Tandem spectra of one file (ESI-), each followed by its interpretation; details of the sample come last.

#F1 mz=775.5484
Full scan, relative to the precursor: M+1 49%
strong (>30%): 281.249 [C18H33O2-] 283.264 [C18H35O2-] 775.550 [C42H80O10P- precursor]
medium (5-30%): 152.996 [C3H6O5P-] 284.268
weak (<5%): 171.006 227.033 282.252 417.241 491.278 493.295 509.288
Annotation: PG 18:0_18:1, C42H81O10P, [M-H]-; phosphatidylglycerol (or its isomer BMP) by its class-specific fragments. RT = 787 s CE 30.

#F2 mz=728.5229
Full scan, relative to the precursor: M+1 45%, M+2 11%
strong (>30%): 267.233 [C17H31O2-] 281.249 [C18H33O2-]
medium (5-30%): 268.236 728.524 [C40H75NO8P- precursor]
weak (<5%): 140.012 [C2H7NO4P-] 196.038 282.252 460.284 464.278 478.294
Annotation: Lipid: PE 17:1_18:1 (C40H76NO8P, [M-H]-). RT = 789 s CE 30.

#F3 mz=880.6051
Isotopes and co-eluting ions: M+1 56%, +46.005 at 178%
strong (>30%): 297.280 [C19H37O2-] 301.218
medium (5-30%): 93.132 243.808 257.228 [C19H29-] 303.234 516.027 522.362 641.556 806.573
Annotation: [M+CH3COO]- of PC 19:0_20:5, C47H84NO8P (rule-based lipid annotation). RT = 789 s CE 30.

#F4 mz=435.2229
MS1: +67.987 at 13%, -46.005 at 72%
strong (>30%): 50.946 59.014 [C2H3O2-] 73.029 [C3H5O2-] 93.880 131.093
Annotation: Composition C20H35O10-; not identified further. RT = 790 s CE 30.

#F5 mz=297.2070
strong (>30%): 59.014 [C2H3O2-] 87.009 [C3H3O3-] 297.203
Annotation: Composition C17H29O4-; not identified further. Another ion of the same compound would help confirm this. RT = 791 s CE 30.

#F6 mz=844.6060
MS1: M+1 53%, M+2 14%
strong (>30%): 281.249 [C18H33O2-]
medium (5-30%): 770.571 [C43H81NO8P- (C3H6O2 lost)]
weak (<5%): 168.043 224.069 282.252 488.314 506.325 [C25H49NO7P-] 771.574
Annotation: Fragments are those of a phosphatidylcholine. Mass fits PC 18:1_18:1, C44H84NO8P, as [M+CH3COO]-. Chain lengths come from the fragments; sn-positions and double-bond positions are open. RT = 795 s CE 30.

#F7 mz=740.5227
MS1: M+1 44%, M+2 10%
strong (>30%): 277.217 [C18H29O2-] 283.264 [C18H35O2-]
medium (5-30%): 278.220 480.308 [C23H47NO7P-] 740.522 [C41H75NO8P- precursor]
weak (<5%): 140.011 [C2H7NO4P-] 196.038 233.227 277.184 279.234 284.270
Annotation: Fragments are those of a phosphatidylethanolamine. Mass fits PE 18:0_18:3, C41H76NO8P, as [M-H]-. Double-bond positions are not determined. RT = 795 s CE 30.

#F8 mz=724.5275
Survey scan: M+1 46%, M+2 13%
strong (>30%): 279.233 [C18H31O2-]
medium (5-30%): 275.202 [C18H27O2-] 280.238 462.299 [C23H45NO6P-] 724.531 [C41H75NO7P- precursor]
weak (<5%): 87.104 196.039 279.198 281.250 444.289 448.317 466.330
Annotation: Likely formula C41H76NO7P ([M-H]-, ion C41H75NO7P-). Likely class: Glycerophospholipids. RT = 803 s CE 30.

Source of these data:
Species: Caenorhabditis elegans
Instrument: Thermo Orbitrap ID-X Tribrid
Study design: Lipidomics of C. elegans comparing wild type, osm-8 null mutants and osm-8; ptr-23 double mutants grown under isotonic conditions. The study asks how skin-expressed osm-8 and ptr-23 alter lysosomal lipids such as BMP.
Material: whole worms (day 1 adults)
Medium: NGM plates with OP50, 51 mM NaCl
Time: day 1 adult
Method: negative mode lipidomics, C18
Genotype: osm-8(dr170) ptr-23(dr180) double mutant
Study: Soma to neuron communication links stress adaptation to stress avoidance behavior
